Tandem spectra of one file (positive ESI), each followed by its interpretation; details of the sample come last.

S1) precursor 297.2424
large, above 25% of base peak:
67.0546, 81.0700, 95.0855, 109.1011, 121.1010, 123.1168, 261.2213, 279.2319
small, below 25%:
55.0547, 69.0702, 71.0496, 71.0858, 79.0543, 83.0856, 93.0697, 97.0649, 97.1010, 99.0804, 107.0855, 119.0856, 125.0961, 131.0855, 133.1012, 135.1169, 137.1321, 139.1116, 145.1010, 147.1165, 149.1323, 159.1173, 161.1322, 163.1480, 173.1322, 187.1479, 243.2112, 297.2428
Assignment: Ion formula C18H33O3+; adduct and structure open. Observed at 5.1 min.
Annotated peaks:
  297.2428 C18H33O3+ precursor
  279.2319 C18H31O2+ loss of H2O
  261.2213 C18H29O+ loss of 2 H2O
  243.2112 C18H27+ loss of 3 H2O
  163.1480 C12H19+ loss of C6H14O3
  161.1322 C12H17+ loss of C6H16O3
  159.1173 C12H15+ loss of C6H18O3
  149.1323 C11H17+ loss of C7H16O3
  147.1165 C11H15+ loss of C7H18O3
  145.1010 C11H13+ loss of C7H20O3
  139.1116 C9H15O+ loss of C9H18O2
  137.1321 C10H17+ loss of C8H16O3
  135.1169 C10H15+ loss of C8H18O3
  133.1012 C10H13+ loss of C8H20O3
  131.0855 C10H11+ loss of C8H22O3
  125.0961 C8H13O+ loss of C10H20O2
  123.1168 C9H15+ loss of C9H18O3
  121.1010 C9H13+ loss of C9H20O3
  119.0856 C9H11+ loss of C9H22O3
  109.1011 C8H13+ loss of C10H20O3
  107.0855 C8H11+ loss of C10H22O3
  99.0804 C6H11O+ loss of C12H22O2
  97.1010 C7H13+
  97.0649 C6H9O+
  95.0855 C7H11+
  93.0697 C7H9+
  83.0856 C6H11+
  81.0700 C6H9+
  79.0543 C6H7+
  71.0858 C5H11+
  71.0496 C4H7O+
  69.0702 C5H9+
  67.0546 C5H7+
  55.0547 C4H7+

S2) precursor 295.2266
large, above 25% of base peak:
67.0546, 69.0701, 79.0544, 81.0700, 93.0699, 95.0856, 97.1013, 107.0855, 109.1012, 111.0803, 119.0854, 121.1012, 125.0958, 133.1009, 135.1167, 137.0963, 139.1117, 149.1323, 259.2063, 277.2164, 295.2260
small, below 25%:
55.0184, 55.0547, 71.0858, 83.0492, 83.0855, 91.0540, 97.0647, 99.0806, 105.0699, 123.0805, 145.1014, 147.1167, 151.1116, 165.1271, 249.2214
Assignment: Ion formula C18H31O3+; adduct and structure open. Observed at 5.1 min.
Annotated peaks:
  295.2260 C18H31O3+ precursor
  277.2164 C18H29O2+ loss of H2O
  259.2063 C18H27O+ loss of 2 H2O
  249.2214 C17H29O+ loss of CH2O2
  165.1271 C11H17O+ loss of C7H14O2
  151.1116 C10H15O+ loss of C8H16O2
  149.1323 C11H17+ loss of C7H14O3
  147.1167 C11H15+ loss of C7H16O3
  145.1014 C11H13+ loss of C7H18O3
  139.1117 C9H15O+ loss of C9H16O2
  137.0963 C9H13O+ loss of C9H18O2
  135.1167 C10H15+ loss of C8H16O3
  133.1009 C10H13+ loss of C8H18O3
  125.0958 C8H13O+ loss of C10H18O2
  123.0805 C8H11O+ loss of C10H20O2
  121.1012 C9H13+ loss of C9H18O3
  119.0854 C9H11+ loss of C9H20O3
  111.0803 C7H11O+ loss of C11H20O2
  109.1012 C8H13+ loss of C10H18O3
  107.0855 C8H11+ loss of C10H20O3
  105.0699 C8H9+ loss of C10H22O3
  99.0806 C6H11O+ loss of C12H20O2
  97.1013 C7H13+ loss of C11H18O3
  97.0647 C6H9O+ loss of C12H22O2
  95.0856 C7H11+
  93.0699 C7H9+
  91.0540 C7H7+
  83.0855 C6H11+
  83.0492 C5H7O+
  81.0700 C6H9+
  79.0544 C6H7+
  71.0858 C5H11+
  69.0701 C5H9+
  67.0546 C5H7+
  55.0547 C4H7+
  55.0184 C3H3O+

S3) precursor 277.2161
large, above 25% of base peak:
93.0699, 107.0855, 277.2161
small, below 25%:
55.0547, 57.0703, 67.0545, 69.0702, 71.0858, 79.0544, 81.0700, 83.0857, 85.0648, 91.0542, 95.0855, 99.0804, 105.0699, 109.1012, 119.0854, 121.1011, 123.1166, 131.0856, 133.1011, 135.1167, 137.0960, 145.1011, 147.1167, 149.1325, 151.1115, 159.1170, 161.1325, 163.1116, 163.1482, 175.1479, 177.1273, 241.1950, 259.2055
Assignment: Ion formula C18H29O2+; adduct and structure open. Observed at 5.0 min.
Annotated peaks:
  277.2161 C18H29O2+ precursor
  259.2055 C18H27O+ loss of H2O
  241.1950 C18H25+ loss of 2 H2O
  177.1273 C12H17O+ loss of C6H12O
  175.1479 C13H19+ loss of C5H10O2
  163.1482 C12H19+ loss of C6H10O2
  163.1116 C11H15O+ loss of C7H14O
  161.1325 C12H17+ loss of C6H12O2
  159.1170 C12H15+ loss of C6H14O2
  151.1115 C10H15O+ loss of C8H14O
  149.1325 C11H17+ loss of C7H12O2
  147.1167 C11H15+ loss of C7H14O2
  145.1011 C11H13+ loss of C7H16O2
  137.0960 C9H13O+ loss of C9H16O
  135.1167 C10H15+ loss of C8H14O2
  133.1011 C10H13+ loss of C8H16O2
  131.0856 C10H11+ loss of C8H18O2
  123.1166 C9H15+ loss of C9H14O2
  121.1011 C9H13+ loss of C9H16O2
  119.0854 C9H11+ loss of C9H18O2
  109.1012 C8H13+ loss of C10H16O2
  107.0855 C8H11+ loss of C10H18O2
  105.0699 C8H9+ loss of C10H20O2
  99.0804 C6H11O+ loss of C12H18O
  95.0855 C7H11+ loss of C11H18O2
  93.0699 C7H9+ loss of C11H20O2
  91.0542 C7H7+ loss of C11H22O2
  85.0648 C5H9O+ loss of C13H20O
  83.0857 C6H11+ loss of C12H18O2
  81.0700 C6H9+ loss of C12H20O2
  79.0544 C6H7+ loss of C12H22O2
  71.0858 C5H11+
  69.0702 C5H9+
  67.0545 C5H7+
  57.0703 C4H9+
  55.0547 C4H7+

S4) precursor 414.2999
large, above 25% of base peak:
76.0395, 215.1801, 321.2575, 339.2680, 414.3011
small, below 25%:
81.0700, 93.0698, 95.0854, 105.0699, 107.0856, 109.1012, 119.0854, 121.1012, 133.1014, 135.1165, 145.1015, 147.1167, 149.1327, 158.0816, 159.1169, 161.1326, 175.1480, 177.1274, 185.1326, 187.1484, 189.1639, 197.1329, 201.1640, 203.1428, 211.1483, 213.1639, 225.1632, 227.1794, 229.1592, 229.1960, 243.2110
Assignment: Level 2: Glycoursodeoxycholic acid | C26H43NO5 | [M+H-2H2O]+ | CC(CCC(=O)NCC(=O)O)C1CCC2C3C(O)CC4CC(O)CCC4(C)C3CCC12C The spectrum does not separate it from glycodeoxycholic acid (CC(CCC(=O)NCC(=O)O)C1CCC2C3CCC4CC(O)CCC4(C)C3CC(O)C12C). Class: Steroids and steroid derivatives. Observed at 5.2 min.
Annotated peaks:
  414.3011 C26H40NO3+ precursor
  339.2680 C24H35O+ loss of C2H5NO2
  321.2575 C24H33+ loss of C2H7NO3
  243.2110 C18H27+ loss of C8H13NO3
  229.1960 C17H25+ loss of C9H15NO3
  229.1592 C16H21O+ loss of C10H19NO2
  227.1794 C17H23+ loss of C9H17NO3
  225.1632 C17H21+ loss of C9H19NO3
  215.1801 C16H23+ loss of C10H17NO3
  213.1639 C16H21+
  211.1483 C16H19+
  201.1640 C15H21+
  189.1639 C14H21+
  187.1484 C14H19+
  185.1326 C14H17+
  177.1274 C12H17O+
  175.1480 C13H19+
  161.1326 C12H17+
  159.1169 C12H15+
  158.0816 C7H12NO3+
  149.1327 C11H17+
  147.1167 C11H15+
  145.1015 C11H13+
  135.1165 C10H15+
  133.1014 C10H13+
  121.1012 C9H13+
  119.0854 C9H11+
  109.1012 C8H13+
  107.0856 C8H11+
  105.0699 C8H9+
  95.0854 C7H11+
  93.0698 C7H9+
  81.0700 C6H9+
  76.0395 C2H6NO2+

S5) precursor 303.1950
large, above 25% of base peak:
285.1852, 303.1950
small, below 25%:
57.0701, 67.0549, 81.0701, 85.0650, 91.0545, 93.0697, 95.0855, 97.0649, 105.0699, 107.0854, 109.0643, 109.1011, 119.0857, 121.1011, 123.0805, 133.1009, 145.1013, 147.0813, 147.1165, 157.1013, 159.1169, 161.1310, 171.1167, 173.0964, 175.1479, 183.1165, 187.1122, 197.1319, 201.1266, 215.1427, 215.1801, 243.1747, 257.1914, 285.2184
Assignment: Ion formula C19H27O3+; adduct and structure open. Observed at 5.2 min.
Annotated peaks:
  303.1950 C19H27O3+ precursor
  285.1852 C19H25O2+ loss of H2O
  243.1747 C17H23O+ loss of C2H4O2
  215.1801 C16H23+ loss of C3H4O3
  215.1427 C15H19O+ loss of C4H8O2
  201.1266 C14H17O+ loss of C5H10O2
  197.1319 C15H17+ loss of C4H10O3
  187.1122 C13H15O+ loss of C6H12O2
  183.1165 C14H15+ loss of C5H12O3
  175.1479 C13H19+ loss of C6H8O3
  173.0964 C12H13O+ loss of C7H14O2
  171.1167 C13H15+ loss of C6H12O3
  159.1169 C12H15+ loss of C7H12O3
  157.1013 C12H13+ loss of C7H14O3
  147.1165 C11H15+ loss of C8H12O3
  147.0813 C10H11O+ loss of C9H16O2
  145.1013 C11H13+ loss of C8H14O3
  133.1009 C10H13+ loss of C9H14O3
  123.0805 C8H11O+ loss of C11H16O2
  121.1011 C9H13+ loss of C10H14O3
  119.0857 C9H11+ loss of C10H16O3
  109.1011 C8H13+ loss of C11H14O3
  109.0643 C7H9O+ loss of C12H18O2
  107.0854 C8H11+ loss of C11H16O3
  105.0699 C8H9+ loss of C11H18O3
  97.0649 C6H9O+
  95.0855 C7H11+
  93.0697 C7H9+
  91.0545 C7H7+
  85.0650 C5H9O+
  81.0701 C6H9+
  67.0549 C5H7+
  57.0701 C4H9+

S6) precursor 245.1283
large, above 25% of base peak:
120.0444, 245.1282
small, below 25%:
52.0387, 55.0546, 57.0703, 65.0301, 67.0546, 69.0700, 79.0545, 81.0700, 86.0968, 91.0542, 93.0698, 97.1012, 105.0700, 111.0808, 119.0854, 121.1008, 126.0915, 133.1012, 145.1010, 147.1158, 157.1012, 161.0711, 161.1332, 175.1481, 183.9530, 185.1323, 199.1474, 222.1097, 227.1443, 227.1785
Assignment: Ion formula C14H17N2O2+; adduct and structure open. Observed at 5.1 min.
Annotated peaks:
  245.1282 C14H17N2O2+ precursor
  161.0711 C9H9N2O+ loss of C5H8O
  133.1012 C10H13+ loss of C4H4N2O2
  126.0915 C7H12NO+ loss of C7H5NO
  120.0444 C7H6NO+ loss of C7H11NO
  119.0854 C9H11+ loss of C5H6N2O2

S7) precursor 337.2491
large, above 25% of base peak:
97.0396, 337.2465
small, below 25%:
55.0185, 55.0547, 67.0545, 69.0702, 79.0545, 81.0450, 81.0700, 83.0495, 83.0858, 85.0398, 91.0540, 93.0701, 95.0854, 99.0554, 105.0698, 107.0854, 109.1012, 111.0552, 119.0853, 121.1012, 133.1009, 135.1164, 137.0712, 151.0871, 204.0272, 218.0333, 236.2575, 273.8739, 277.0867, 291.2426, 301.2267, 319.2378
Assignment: No annotation. Observed at 5.0 min.

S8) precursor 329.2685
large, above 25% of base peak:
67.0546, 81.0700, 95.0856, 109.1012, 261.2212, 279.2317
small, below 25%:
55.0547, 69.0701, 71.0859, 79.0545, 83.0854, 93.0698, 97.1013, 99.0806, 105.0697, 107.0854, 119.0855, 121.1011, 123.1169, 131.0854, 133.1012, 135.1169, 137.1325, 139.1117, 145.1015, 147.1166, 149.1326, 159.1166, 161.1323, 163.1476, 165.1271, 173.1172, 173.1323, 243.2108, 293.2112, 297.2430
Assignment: Level 3: related to the [M+H]+ ion of 8-hydroxy-8-(3-octyloxiran-2-yl)octanoic acid, CCCCCCCCC1OC1C(O)CCCCCCC(=O)O, with +CH2 (+14.0157 Da). So [M+H]+ of C19H36O4. The link is tentative. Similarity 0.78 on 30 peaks. Observed at 5.1 min.
Annotated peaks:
  279.2317 C18H31O2+ loss of CH6O2
  261.2212 C18H29O+ loss of CH8O3
  243.2108 C18H27+ loss of CH10O4
  173.1323 C13H17+ loss of C6H20O4
  163.1476 C12H19+ loss of C7H18O4
  161.1323 C12H17+ loss of C7H20O4
  159.1166 C12H15+ loss of C7H22O4
  149.1326 C11H17+ loss of C8H20O4
  147.1166 C11H15+ loss of C8H22O4
  145.1015 C11H13+ loss of C8H24O4
  137.1325 C10H17+ loss of C9H20O4
  135.1169 C10H15+ loss of C9H22O4
  133.1012 C10H13+ loss of C9H24O4
  131.0854 C10H11+ loss of C9H26O4
  123.1169 C9H15+
  121.1011 C9H13+
  119.0855 C9H11+
  109.1012 C8H13+
  107.0854 C8H11+
  105.0697 C8H9+
  99.0806 C6H11O+
  97.1013 C7H13+
  95.0856 C7H11+
  93.0698 C7H9+
  83.0854 C6H11+
  81.0700 C6H9+
  79.0545 C6H7+

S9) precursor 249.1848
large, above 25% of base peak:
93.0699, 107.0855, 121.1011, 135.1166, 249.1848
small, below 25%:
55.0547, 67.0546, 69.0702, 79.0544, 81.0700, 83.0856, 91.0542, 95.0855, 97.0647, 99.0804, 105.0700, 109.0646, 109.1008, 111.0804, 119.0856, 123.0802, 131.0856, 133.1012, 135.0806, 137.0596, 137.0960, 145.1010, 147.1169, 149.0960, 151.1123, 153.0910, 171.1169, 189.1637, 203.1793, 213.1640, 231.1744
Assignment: Ion formula C16H25O2+; adduct and structure open. Observed at 5.2 min.
Annotated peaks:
  249.1848 C16H25O2+ precursor
  231.1744 C16H23O+ loss of H2O
  213.1640 C16H21+ loss of 2 H2O
  203.1793 C15H23+ loss of CH2O2
  189.1637 C14H21+ loss of C2H4O2
  171.1169 C13H15+ loss of C3H10O2
  153.0910 C9H13O2+ loss of C7H12
  151.1123 C10H15O+ loss of C6H10O
  149.0960 C10H13O+ loss of C6H12O
  147.1169 C11H15+ loss of C5H10O2
  145.1010 C11H13+ loss of C5H12O2
  137.0960 C9H13O+ loss of C7H12O
  137.0596 C8H9O2+ loss of C8H16
  135.1166 C10H15+ loss of C6H10O2
  135.0806 C9H11O+ loss of C7H14O
  133.1012 C10H13+ loss of C6H12O2
  131.0856 C10H11+ loss of C6H14O2
  123.0802 C8H11O+ loss of C8H14O
  121.1011 C9H13+ loss of C7H12O2
  119.0856 C9H11+ loss of C7H14O2
  111.0804 C7H11O+ loss of C9H14O
  109.1008 C8H13+ loss of C8H12O2
  109.0646 C7H9O+ loss of C9H16O
  107.0855 C8H11+ loss of C8H14O2
  105.0700 C8H9+ loss of C8H16O2
  99.0804 C6H11O+ loss of C10H14O
  97.0647 C6H9O+ loss of C10H16O
  95.0855 C7H11+ loss of C9H14O2
  93.0699 C7H9+ loss of C9H16O2
  91.0542 C7H7+ loss of C9H18O2
  83.0856 C6H11+ loss of C10H14O2
  81.0700 C6H9+ loss of C10H16O2
  79.0544 C6H7+ loss of C10H18O2
  69.0702 C5H9+ loss of C11H16O2
  67.0546 C5H7+ loss of C11H18O2
  55.0547 C4H7+ loss of C12H18O2

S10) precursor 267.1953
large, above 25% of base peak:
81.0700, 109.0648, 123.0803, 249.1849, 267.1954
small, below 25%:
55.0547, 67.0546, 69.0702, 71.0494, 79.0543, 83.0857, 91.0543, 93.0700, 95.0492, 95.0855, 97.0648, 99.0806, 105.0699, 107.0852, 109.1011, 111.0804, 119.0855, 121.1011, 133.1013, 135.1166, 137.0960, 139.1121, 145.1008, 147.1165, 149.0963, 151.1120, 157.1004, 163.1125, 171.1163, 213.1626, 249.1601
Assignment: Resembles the [M+H-2H2O]+ spectrum of FA 18:2;O3 (m/z 293.2111); the precursor differs by -C2H2. Ion formula C16H27O3+. Treat the relationship as a lead only. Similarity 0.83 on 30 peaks. Observed at 5.2 min.
Annotated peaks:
  267.1954 C16H27O3+ precursor
  249.1849 C16H25O2+ loss of H2O
  171.1163 C13H15+ loss of C3H12O3
  163.1125 C11H15O+ loss of C5H12O2
  151.1120 C10H15O+ loss of C6H12O2
  149.0963 C10H13O+ loss of C6H14O2
  147.1165 C11H15+ loss of C5H12O3
  145.1008 C11H13+ loss of C5H14O3
  137.0960 C9H13O+ loss of C7H14O2
  135.1166 C10H15+ loss of C6H12O3
  133.1013 C10H13+ loss of C6H14O3
  123.0803 C8H11O+ loss of C8H16O2
  121.1011 C9H13+ loss of C7H14O3
  119.0855 C9H11+ loss of C7H16O3
  111.0804 C7H11O+ loss of C9H16O2
  109.1011 C8H13+ loss of C8H14O3
  109.0648 C7H9O+ loss of C9H18O2
  107.0852 C8H11+ loss of C8H16O3
  105.0699 C8H9+ loss of C8H18O3
  99.0806 C6H11O+ loss of C10H16O2
  97.0648 C6H9O+ loss of C10H18O2
  95.0855 C7H11+ loss of C9H16O3
  95.0492 C6H7O+ loss of C10H20O2
  93.0700 C7H9+ loss of C9H18O3
  91.0543 C7H7+ loss of C9H20O3
  83.0857 C6H11+ loss of C10H16O3
  81.0700 C6H9+ loss of C10H18O3
  79.0543 C6H7+ loss of C10H20O3
  71.0494 C4H7O+ loss of C12H20O2
  69.0702 C5H9+ loss of C11H18O3
  67.0546 C5H7+
  55.0547 C4H7+

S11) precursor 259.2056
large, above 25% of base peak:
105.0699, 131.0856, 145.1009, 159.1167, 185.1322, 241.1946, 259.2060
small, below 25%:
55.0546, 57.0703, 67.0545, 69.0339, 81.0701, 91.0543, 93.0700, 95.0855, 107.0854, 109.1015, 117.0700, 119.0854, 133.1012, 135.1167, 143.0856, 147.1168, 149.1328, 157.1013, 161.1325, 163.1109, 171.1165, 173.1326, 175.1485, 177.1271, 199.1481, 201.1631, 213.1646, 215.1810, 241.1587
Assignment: Ion formula C18H27O+; adduct and structure open. Class: Fatty Acyls. Observed at 4.9 min.
Annotated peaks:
  259.2060 C18H27O+ precursor
  241.1946 C18H25+ loss of H2O
  213.1646 C16H21+ loss of C2H6O
  201.1631 C15H21+ loss of C3H6O
  199.1481 C15H19+ loss of C3H8O
  185.1322 C14H17+ loss of C4H10O
  177.1271 C12H17O+ loss of C6H10
  175.1485 C13H19+ loss of C5H8O
  173.1326 C13H17+ loss of C5H10O
  171.1165 C13H15+ loss of C5H12O
  163.1109 C11H15O+ loss of C7H12
  161.1325 C12H17+ loss of C6H10O
  159.1167 C12H15+ loss of C6H12O
  157.1013 C12H13+ loss of C6H14O
  149.1328 C11H17+ loss of C7H10O
  147.1168 C11H15+ loss of C7H12O
  145.1009 C11H13+ loss of C7H14O
  143.0856 C11H11+ loss of C7H16O
  135.1167 C10H15+ loss of C8H12O
  133.1012 C10H13+ loss of C8H14O
  131.0856 C10H11+ loss of C8H16O
  119.0854 C9H11+ loss of C9H16O
  117.0700 C9H9+ loss of C9H18O
  109.1015 C8H13+ loss of C10H14O
  107.0854 C8H11+ loss of C10H16O
  105.0699 C8H9+ loss of C10H18O
  95.0855 C7H11+ loss of C11H16O
  93.0700 C7H9+ loss of C11H18O
  91.0543 C7H7+ loss of C11H20O
  81.0701 C6H9+ loss of C12H18O
  69.0339 C4H5O+ loss of C14H22
  67.0545 C5H7+ loss of C13H20O
  57.0703 C4H9+
  55.0546 C4H7+

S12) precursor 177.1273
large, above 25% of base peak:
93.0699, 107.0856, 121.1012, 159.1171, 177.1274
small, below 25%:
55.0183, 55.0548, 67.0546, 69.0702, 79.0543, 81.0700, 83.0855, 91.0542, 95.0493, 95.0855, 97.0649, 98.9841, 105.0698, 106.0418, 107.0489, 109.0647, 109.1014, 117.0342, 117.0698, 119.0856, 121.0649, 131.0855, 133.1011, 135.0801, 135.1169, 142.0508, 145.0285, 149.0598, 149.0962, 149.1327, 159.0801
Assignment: Ion formula C12H17O+; adduct and structure open. Observed at 5.3 min.
Annotated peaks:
  177.1274 C12H17O+ precursor
  159.1171 C12H15+ loss of H2O
  149.1327 C11H17+ loss of CO
  149.0962 C10H13O+ loss of C2H4
  135.1169 C10H15+ loss of C2H2O
  135.0801 C9H11O+ loss of C3H6
  133.1011 C10H13+ loss of C2H4O
  131.0855 C10H11+ loss of C2H6O
  121.1012 C9H13+ loss of C3H4O
  121.0649 C8H9O+ loss of C4H8
  119.0856 C9H11+ loss of C3H6O
  117.0698 C9H9+ loss of C3H8O
  109.1014 C8H13+ loss of C4H4O
  109.0647 C7H9O+ loss of C5H8
  107.0856 C8H11+ loss of C4H6O
  107.0489 C7H7O+ loss of C5H10
  105.0698 C8H9+ loss of C4H8O
  97.0649 C6H9O+ loss of C6H8
  95.0855 C7H11+ loss of C5H6O
  95.0493 C6H7O+ loss of C6H10
  93.0699 C7H9+ loss of C5H8O
  91.0542 C7H7+ loss of C5H10O
  83.0855 C6H11+ loss of C6H6O
  81.0700 C6H9+ loss of C6H8O
  79.0543 C6H7+ loss of C6H10O
  69.0702 C5H9+ loss of C7H8O
  67.0546 C5H7+ loss of C7H10O
  55.0548 C4H7+ loss of C8H10O
  55.0183 C3H3O+ loss of C9H14

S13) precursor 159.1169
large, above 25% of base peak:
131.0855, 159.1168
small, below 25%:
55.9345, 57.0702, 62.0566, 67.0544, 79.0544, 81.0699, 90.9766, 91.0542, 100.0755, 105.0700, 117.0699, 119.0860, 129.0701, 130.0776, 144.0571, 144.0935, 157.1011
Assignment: Ion formula C12H15+; adduct and structure open. Observed at 5.3 min.
Annotated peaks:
  159.1168 C12H15+ precursor
  144.0935 C11H12+•
  131.0855 C10H11+ loss of C2H4
  129.0701 C10H9+ loss of C2H6
  117.0699 C9H9+ loss of C3H6
  105.0700 C8H9+ loss of C4H6
  91.0542 C7H7+ loss of C5H8
  79.0544 C6H7+ loss of C6H8
  57.0702 C4H9+ loss of C8H6

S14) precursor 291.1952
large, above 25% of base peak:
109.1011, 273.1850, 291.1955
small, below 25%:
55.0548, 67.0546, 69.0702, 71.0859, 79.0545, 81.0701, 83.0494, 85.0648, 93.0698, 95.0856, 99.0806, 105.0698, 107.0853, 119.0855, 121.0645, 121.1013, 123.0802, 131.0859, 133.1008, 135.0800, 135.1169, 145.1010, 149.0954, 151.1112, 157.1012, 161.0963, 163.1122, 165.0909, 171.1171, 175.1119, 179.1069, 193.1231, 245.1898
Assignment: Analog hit: FA 18:4 | [M+H]+ | delta +13.9793 | +O -H2. That gives C18H26O3 ([M+H]+). The link is tentative. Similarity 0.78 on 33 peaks. Observed at 5.2 min.
Annotated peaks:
  291.1955 C18H27O3+ precursor
  273.1850 C18H25O2+ loss of H2O
  193.1231 C12H17O2+ loss of C6H10O
  179.1069 C11H15O2+ loss of C7H12O
  175.1119 C12H15O+ loss of C6H12O2
  171.1171 C13H15+ loss of C5H12O3
  165.0909 C10H13O2+ loss of C8H14O
  163.1122 C11H15O+ loss of C7H12O2
  161.0963 C11H13O+ loss of C7H14O2
  151.1112 C10H15O+ loss of C8H12O2
  149.0954 C10H13O+ loss of C8H14O2
  145.1010 C11H13+ loss of C7H14O3
  135.1169 C10H15+ loss of C8H12O3
  135.0800 C9H11O+ loss of C9H16O2
  133.1008 C10H13+ loss of C8H14O3
  131.0859 C10H11+ loss of C8H16O3
  123.0802 C8H11O+ loss of C10H16O2
  121.1013 C9H13+ loss of C9H14O3
  121.0645 C8H9O+ loss of C10H18O2
  119.0855 C9H11+ loss of C9H16O3
  109.1011 C8H13+ loss of C10H14O3
  107.0853 C8H11+ loss of C10H16O3
  105.0698 C8H9+ loss of C10H18O3
  99.0806 C6H11O+ loss of C12H16O2
  95.0856 C7H11+ loss of C11H16O3
  93.0698 C7H9+ loss of C11H18O3
  85.0648 C5H9O+
  83.0494 C5H7O+
  81.0701 C6H9+
  79.0545 C6H7+
  71.0859 C5H11+
  69.0702 C5H9+
  67.0546 C5H7+
  55.0548 C4H7+

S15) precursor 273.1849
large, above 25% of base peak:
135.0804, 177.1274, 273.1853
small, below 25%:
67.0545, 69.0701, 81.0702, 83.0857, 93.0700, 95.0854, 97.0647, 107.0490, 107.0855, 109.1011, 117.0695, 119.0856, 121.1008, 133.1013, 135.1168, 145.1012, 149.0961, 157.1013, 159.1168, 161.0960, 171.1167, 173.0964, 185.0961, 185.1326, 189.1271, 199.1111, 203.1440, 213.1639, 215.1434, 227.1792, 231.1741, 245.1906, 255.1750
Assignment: Ion formula C18H25O2+; adduct and structure open. Observed at 5.1 min.
Annotated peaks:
  273.1853 C18H25O2+ precursor
  255.1750 C18H23O+ loss of H2O
  245.1906 C17H25O+ loss of CO
  231.1741 C16H23O+ loss of C2H2O
  227.1792 C17H23+ loss of CH2O2
  215.1434 C15H19O+ loss of C3H6O
  213.1639 C16H21+ loss of C2H4O2
  199.1111 C14H15O+ loss of C4H10O
  189.1271 C13H17O+ loss of C5H8O
  185.1326 C14H17+ loss of C4H8O2
  185.0961 C13H13O+ loss of C5H12O
  177.1274 C12H17O+ loss of C6H8O
  173.0964 C12H13O+ loss of C6H12O
  171.1167 C13H15+ loss of C5H10O2
  161.0960 C11H13O+ loss of C7H12O
  159.1168 C12H15+ loss of C6H10O2
  157.1013 C12H13+ loss of C6H12O2
  149.0961 C10H13O+ loss of C8H12O
  145.1012 C11H13+ loss of C7H12O2
  135.1168 C10H15+ loss of C8H10O2
  135.0804 C9H11O+ loss of C9H14O
  133.1013 C10H13+ loss of C8H12O2
  121.1008 C9H13+ loss of C9H12O2
  119.0856 C9H11+ loss of C9H14O2
  117.0695 C9H9+ loss of C9H16O2
  109.1011 C8H13+ loss of C10H12O2
  107.0855 C8H11+ loss of C10H14O2
  107.0490 C7H7O+ loss of C11H18O
  97.0647 C6H9O+ loss of C12H16O
  95.0854 C7H11+ loss of C11H14O2
  93.0700 C7H9+ loss of C11H16O2
  83.0857 C6H11+ loss of C12H14O2
  81.0702 C6H9+ loss of C12H16O2
  69.0701 C5H9+
  67.0545 C5H7+

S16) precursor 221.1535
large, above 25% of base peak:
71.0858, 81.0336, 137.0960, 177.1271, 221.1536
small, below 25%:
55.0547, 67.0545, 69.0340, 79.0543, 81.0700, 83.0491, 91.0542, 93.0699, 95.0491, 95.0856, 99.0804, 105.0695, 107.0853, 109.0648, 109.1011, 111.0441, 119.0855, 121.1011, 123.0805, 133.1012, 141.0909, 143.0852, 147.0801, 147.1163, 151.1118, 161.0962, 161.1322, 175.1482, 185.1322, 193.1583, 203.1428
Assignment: Ion formula C14H21O2+; adduct and structure open. Observed at 5.3 min.
Annotated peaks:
  221.1536 C14H21O2+ precursor
  203.1428 C14H19O+ loss of H2O
  193.1583 C13H21O+ loss of CO
  177.1271 C12H17O+ loss of C2H4O
  175.1482 C13H19+ loss of CH2O2
  161.1322 C12H17+ loss of C2H4O2
  161.0962 C11H13O+ loss of C3H8O
  151.1118 C10H15O+ loss of C4H6O
  147.1163 C11H15+ loss of C3H6O2
  147.0801 C10H11O+ loss of C4H10O
  143.0852 C11H11+ loss of C3H10O2
  141.0909 C8H13O2+ loss of C6H8
  137.0960 C9H13O+ loss of C5H8O
  133.1012 C10H13+ loss of C4H8O2
  123.0805 C8H11O+ loss of C6H10O
  121.1011 C9H13+ loss of C5H8O2
  119.0855 C9H11+ loss of C5H10O2
  111.0441 C6H7O2+ loss of C8H14
  109.1011 C8H13+ loss of C6H8O2
  109.0648 C7H9O+ loss of C7H12O
  107.0853 C8H11+ loss of C6H10O2
  105.0695 C8H9+ loss of C6H12O2
  99.0804 C6H11O+ loss of C8H10O
  95.0856 C7H11+ loss of C7H10O2
  95.0491 C6H7O+ loss of C8H14O
  93.0699 C7H9+ loss of C7H12O2
  91.0542 C7H7+ loss of C7H14O2
  83.0491 C5H7O+ loss of C9H14O
  81.0700 C6H9+ loss of C8H12O2
  81.0336 C5H5O+ loss of C9H16O
  79.0543 C6H7+ loss of C8H14O2
  71.0858 C5H11+ loss of C9H10O2
  69.0340 C4H5O+ loss of C10H16O
  67.0545 C5H7+ loss of C9H14O2
  55.0547 C4H7+ loss of C10H14O2

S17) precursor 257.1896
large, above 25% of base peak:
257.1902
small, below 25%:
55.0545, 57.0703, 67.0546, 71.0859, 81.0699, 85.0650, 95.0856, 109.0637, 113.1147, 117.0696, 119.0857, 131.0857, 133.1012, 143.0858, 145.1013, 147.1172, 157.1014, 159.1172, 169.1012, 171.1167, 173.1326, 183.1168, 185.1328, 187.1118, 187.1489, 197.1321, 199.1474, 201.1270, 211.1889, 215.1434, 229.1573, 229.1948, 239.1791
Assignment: Ion formula C18H25O+; adduct and structure open. Class: Prenol lipids. Observed at 5.2 min.
Annotated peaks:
  257.1902 C18H25O+ precursor
  239.1791 C18H23+ loss of H2O
  229.1948 C17H25+ loss of CO
  215.1434 C15H19O+ loss of C3H6
  201.1270 C14H17O+ loss of C4H8
  199.1474 C15H19+ loss of C3H6O
  197.1321 C15H17+ loss of C3H8O
  187.1489 C14H19+ loss of C4H6O
  187.1118 C13H15O+ loss of C5H10
  185.1328 C14H17+ loss of C4H8O
  183.1168 C14H15+ loss of C4H10O
  173.1326 C13H17+ loss of C5H8O
  171.1167 C13H15+ loss of C5H10O
  169.1012 C13H13+ loss of C5H12O
  159.1172 C12H15+ loss of C6H10O
  157.1014 C12H13+ loss of C6H12O
  147.1172 C11H15+ loss of C7H10O
  145.1013 C11H13+ loss of C7H12O
  143.0858 C11H11+ loss of C7H14O
  133.1012 C10H13+ loss of C8H12O
  131.0857 C10H11+ loss of C8H14O
  119.0857 C9H11+ loss of C9H14O
  117.0696 C9H9+ loss of C9H16O
  95.0856 C7H11+ loss of C11H14O
  85.0650 C5H9O+ loss of C13H16
  81.0699 C6H9+ loss of C12H16O
  71.0859 C5H11+ loss of C13H14O
  67.0546 C5H7+ loss of C13H18O
  57.0703 C4H9+
  55.0545 C4H7+

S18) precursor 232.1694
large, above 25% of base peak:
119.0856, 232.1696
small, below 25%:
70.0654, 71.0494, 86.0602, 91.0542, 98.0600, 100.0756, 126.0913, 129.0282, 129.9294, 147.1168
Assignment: Ion C15H22NO+, likely [M+H]+ of C15H21NO; structure open. Observed at 5.2 min.
Annotated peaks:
  232.1696 C15H22NO+ precursor
  147.1168 C11H15+ loss of C4H7NO
  126.0913 C7H12NO+ loss of C8H10
  119.0856 C9H11+ loss of C6H11NO
  100.0756 C5H10NO+ loss of C10H12
  98.0600 C5H8NO+ loss of C10H14
  91.0542 C7H7+ loss of C8H15NO
  86.0602 C4H8NO+ loss of C11H14

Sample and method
Source given for the study: environmental samples
MS platform: Q Exactive
Sample: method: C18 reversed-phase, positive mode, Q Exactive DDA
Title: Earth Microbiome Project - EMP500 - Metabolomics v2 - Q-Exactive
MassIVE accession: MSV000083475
